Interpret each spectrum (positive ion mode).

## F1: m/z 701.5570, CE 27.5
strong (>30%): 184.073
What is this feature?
Lipid SM 34:2;O2 (C39H77N2O6P, [M+H]+); chains and positions are not fixed. (p = 0.99). RT 851 s.

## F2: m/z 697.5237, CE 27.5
strong (>30%): 514.459 [C32H61NNaO2+] 638.450 [C34H66NNaO6P+ (C3H9N lost)]
medium (5-30%): 86.096 [C5H12N+] 146.981 [C2H5NaO4P+]
Best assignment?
Lipid SM 32:1;O2 (C37H75N2O6P, [M+Na]+); chains and positions are not fixed. (p = 0.97). RT 836 s.

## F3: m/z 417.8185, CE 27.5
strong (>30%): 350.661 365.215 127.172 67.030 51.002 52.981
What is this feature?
No confident match or formula. RT 854 s.

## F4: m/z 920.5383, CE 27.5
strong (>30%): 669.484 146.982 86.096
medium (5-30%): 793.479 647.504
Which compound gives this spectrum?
Unassigned. RT 856 s.

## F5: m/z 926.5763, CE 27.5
strong (>30%): 649.516 286.989 283.018
medium (5-30%): 67.054 [C5H7+] 95.085 [C7H11+] 666.509 81.070 [C6H9+] 91.054 [C7H7+] 135.116 [C10H15+] 79.054 [C6H7+]
Annotation?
Composition C49H85NO13P+; not identified further. Likely class: Glycerophospholipids. (p = 0.98). RT 831 s.

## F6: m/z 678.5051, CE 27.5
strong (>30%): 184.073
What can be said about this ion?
Ion C36H73NO8P+, likely [M+H]+ of C36H72NO8P; structure open. Likely class: Glycerophospholipids. (p = 1.00). RT 835 s.

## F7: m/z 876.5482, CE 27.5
strong (>30%): 693.484 146.982 [C2H5NaO4P+] 86.096 [C5H12N+]
medium (5-30%): 489.236 [C25H39NaO6P+] 671.499
weak (<5%): 817.475 [C47H71NaO8P+ (C3H9N lost)] 77.054 694.487
What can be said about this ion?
Ion C50H80NNaO8P+, likely [M+Na]+ of C50H80NO8P; structure open. Likely class: Glycerophospholipids. (p = 0.97). RT 822 s.

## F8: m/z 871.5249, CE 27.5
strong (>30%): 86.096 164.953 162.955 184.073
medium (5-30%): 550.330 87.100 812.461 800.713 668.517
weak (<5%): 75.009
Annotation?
No confident match or formula. RT 853 s.

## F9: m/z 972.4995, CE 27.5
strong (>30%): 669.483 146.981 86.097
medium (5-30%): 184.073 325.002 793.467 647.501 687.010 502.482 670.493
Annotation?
No confident match or formula. RT 848 s.

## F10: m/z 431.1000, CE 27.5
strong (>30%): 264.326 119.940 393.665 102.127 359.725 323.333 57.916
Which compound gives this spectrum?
Unassigned. RT 853 s.

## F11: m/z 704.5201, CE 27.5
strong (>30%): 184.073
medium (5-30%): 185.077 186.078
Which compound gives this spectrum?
Fragments are those of a phosphatidylcholine. Mass fits PC 30:1, C38H74NO8P, as [M+H]+. RT 849 s.

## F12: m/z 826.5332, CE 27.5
strong (>30%): 643.468 146.981 [C2H5NaO4P+] 86.096 [C5H12N+]
medium (5-30%): 184.073 621.486 767.460 [C43H69NaO8P+ (C3H9N lost)] 513.237 [C27H39NaO6P+]
What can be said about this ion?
Ion C46H78NNaO8P+, likely [M+Na]+ of C46H78NO8P; structure open. Likely class: Glycerophospholipids. (p = 0.96). RT 833 s.

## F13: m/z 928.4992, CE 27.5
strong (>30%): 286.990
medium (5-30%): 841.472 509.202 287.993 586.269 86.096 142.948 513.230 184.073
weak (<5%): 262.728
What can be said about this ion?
No annotation. RT 822 s.

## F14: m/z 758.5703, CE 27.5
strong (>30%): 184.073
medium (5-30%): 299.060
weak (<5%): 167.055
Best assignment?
phosphatidylcholine; PC 34:2; C42H80NO8P; [M+H]+. RT 858 s.

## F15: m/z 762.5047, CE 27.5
strong (>30%): 184.073 335.258 [C21H35O3+] 621.486 81.070 [C6H9+] 95.085 [C7H11+] 79.054 [C6H7+] 67.054 [C5H7+] 121.101 [C9H13+] 91.054 [C7H7+] 105.070 [C8H9+]
Annotation?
Composition C43H73NO8P+; not identified further. Likely class: Glycerophospholipids. (p = 0.99). RT 846 s.

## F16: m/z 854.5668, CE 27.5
strong (>30%): 184.073
weak (<5%): 86.096 [C5H12N+]
What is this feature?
Lipid PC 42:10 (C50H80NO8P, [M+H]+); chains and positions are not fixed. (p = 0.98). RT 821 s.

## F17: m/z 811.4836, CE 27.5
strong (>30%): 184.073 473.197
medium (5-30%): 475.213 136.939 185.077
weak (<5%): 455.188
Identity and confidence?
Not annotated. RT 838 s.

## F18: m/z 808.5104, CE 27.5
strong (>30%): 623.502 184.073
medium (5-30%): 95.085 [C7H11+] 81.070 [C6H9+] 57.070 [C4H9+] 71.086 [C5H11+] 91.054 [C7H7+] 313.273 [C19H37O3+] 93.070 [C7H9+] 109.101 [C8H13+]
Which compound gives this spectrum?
Level 3: PS 38:6 | C44H74NO10P | [M+H]+. RT 850 s.

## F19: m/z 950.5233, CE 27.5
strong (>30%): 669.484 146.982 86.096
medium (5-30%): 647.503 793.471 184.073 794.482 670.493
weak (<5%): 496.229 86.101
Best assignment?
Unknown. RT 849 s.

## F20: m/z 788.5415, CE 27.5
strong (>30%): 599.502 [C39H67O4+] 184.073
medium (5-30%): 81.070 [C6H9+] 95.085 [C7H11+] 263.236 [C18H31O+] 67.054 [C5H7+] 123.117 [C9H15+] 337.273 [C21H37O3+] 109.101 [C8H13+] 133.101 [C10H13+]
What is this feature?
PG 36:4, C42H75O10P, [M+NH4]+; phosphatidylglycerol (or its isomer BMP) by its class-specific fragments. RT 823 s.

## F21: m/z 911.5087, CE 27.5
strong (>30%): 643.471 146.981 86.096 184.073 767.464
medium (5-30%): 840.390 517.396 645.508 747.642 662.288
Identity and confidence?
Not annotated. RT 825 s.

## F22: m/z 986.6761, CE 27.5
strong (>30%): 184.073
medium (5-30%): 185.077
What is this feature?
Unassigned. RT 857 s.

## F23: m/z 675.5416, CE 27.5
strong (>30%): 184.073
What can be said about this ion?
Ion C37H76N2O6P+, likely [M+H]+ of C37H75N2O6P; structure open. (p = 0.96). RT 832 s.

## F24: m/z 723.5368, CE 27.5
strong (>30%): 540.474 [C34H63NNaO2+]
medium (5-30%): 664.467 [C36H68NNaO6P+ (C3H9N lost)] 86.096 [C5H12N+] 146.982 [C2H5NaO4P+]
Annotation?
Lipid SM 34:2;O2 (C39H77N2O6P, [M+Na]+); chains and positions are not fixed. (p = 0.99). RT 856 s.

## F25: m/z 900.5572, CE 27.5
strong (>30%): 623.502
medium (5-30%): 95.086 [C7H11+] 71.086 [C5H11+] 81.070 [C6H9+] 313.273 [C19H37O3+] 57.070 [C4H9+] 93.070 [C7H9+] 67.054 [C5H7+] 91.054 [C7H7+] 109.101 [C8H13+]
Which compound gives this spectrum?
Fragments are those of a phosphatidylinositol. Mass fits PI 38:6, C47H79O13P, as [M+NH4]+. RT 828 s.

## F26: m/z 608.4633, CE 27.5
strong (>30%): 184.073 104.107 [C5H14NO+]
medium (5-30%): 608.465 [C32H67NO7P+ precursor] 590.455 [C32H65NO6P+ (H2O lost)] 86.096 [C5H12N+]
Annotation?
Lipid: LPC 24:0 (C32H66NO7P, [M+H]+). RT 822 s.

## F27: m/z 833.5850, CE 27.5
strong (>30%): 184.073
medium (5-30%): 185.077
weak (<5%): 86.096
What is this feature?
Not annotated. RT 837 s.

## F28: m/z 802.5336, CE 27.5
strong (>30%): 146.982 [C2H5NaO4P+] 184.073 619.469 86.096 [C5H12N+]
medium (5-30%): 597.488 [C39H65O4+] 743.460 [C41H69NaO8P+ (C3H9N lost)]
Identity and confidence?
Composition C44H78NNaO8P+; not identified further. Likely class: Glycerophospholipids. (p = 0.99). RT 826 s.

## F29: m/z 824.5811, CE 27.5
strong (>30%): 184.073
weak (<5%): 86.096 [C5H12N+]
Identity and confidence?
Lipid PC 38:5;O (C46H82NO9P, [M+H]+); chains and positions are not fixed. (p = 0.92). RT 846 s.

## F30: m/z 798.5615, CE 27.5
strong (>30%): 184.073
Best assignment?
Lipid PC 36:4;O (C44H80NO9P, [M+H]+); chains and positions are not fixed. (p = 0.94). RT 841 s.

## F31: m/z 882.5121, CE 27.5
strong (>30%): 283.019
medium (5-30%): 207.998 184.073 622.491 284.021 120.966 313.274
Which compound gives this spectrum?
Unassigned. RT 858 s.

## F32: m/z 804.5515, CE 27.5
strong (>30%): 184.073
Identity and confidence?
Ion C46H79NO8P+, likely [M+H]+ of C46H78NO8P; structure open. Likely class: Glycerophospholipids. (p = 0.98). RT 834 s.

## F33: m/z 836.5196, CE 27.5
strong (>30%): 695.504 [C47H67O4+] 91.054 [C7H7+] 184.073 93.070 [C7H9+] 105.070 [C8H9+] 81.070 [C6H9+] 79.054 [C6H7+] 131.085 [C10H11+] 67.054 [C5H7+] 119.085 [C9H11+]
Best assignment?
Composition C49H75NO8P+; not identified further. Likely class: Glycerophospholipids. (p = 0.95). RT 835 s.

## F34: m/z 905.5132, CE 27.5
strong (>30%): 283.018 [C6H13NaO9P+]
medium (5-30%): 645.486 117.055 [C5H9O3+] 623.501
Best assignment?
Lipid PI 38:6 (C47H79O13P, [M+Na]+); chains and positions are not fixed. (p = 0.96). RT 821 s.

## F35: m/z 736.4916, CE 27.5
strong (>30%): 595.471 [C39H63O4+]
medium (5-30%): 95.085 [C7H11+] 57.070 [C4H9+] 81.070 [C6H9+] 211.205 [C14H27O+] 91.054 [C7H7+] 131.086 [C10H11+] 71.086 [C5H11+] 109.101 [C8H13+] 105.070 [C8H9+]
Identity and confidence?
Composition C41H71NO8P+; not identified further. Likely class: Glycerophospholipids. (p = 1.00). RT 858 s.

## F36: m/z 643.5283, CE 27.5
strong (>30%): 117.054 [C5H9O3+]
medium (5-30%): 119.086 [C9H11+] 93.070 [C7H9+] 403.285 [C25H39O4+] 91.054 [C7H7+] 105.070 [C8H9+] 95.085 [C7H11+] 203.179 [C15H23+] 67.054 [C5H7+] 57.034 [C3H5O+]
Best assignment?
Composition C41H71O5+; not identified further. Likely class: Glycerolipids. (p = 0.97). RT 820 s.

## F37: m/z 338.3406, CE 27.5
strong (>30%): 338.341 [C22H44NO+ precursor] 97.101 [C7H13+] 83.085 [C6H11+] 81.070 [C6H9+] 69.070 [C5H9+] 95.085 [C7H11+] 109.101 [C8H13+] 135.117 [C10H15+] 71.086 [C5H11+] 303.305 [C22H39+ (H2O + NH3 lost)]
Identity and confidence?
FA 22:1 amide, C22H43NO, [M+H]+ (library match). Class: fatty acid amide. RT 836 s.

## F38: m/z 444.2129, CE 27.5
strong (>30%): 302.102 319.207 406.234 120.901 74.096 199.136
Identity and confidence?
No annotation. RT 854 s.

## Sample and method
MS platform: Thermo Q Exactive Orbitrap
Run type: pooled QC
Method: positive mode
Sample metadata: chromatography: Reversed phase; Imtakt Cadenza CD-C18 (150 x 2.1mm, 3um); genotype: WT; sample source: Heart; material: Heart
Study: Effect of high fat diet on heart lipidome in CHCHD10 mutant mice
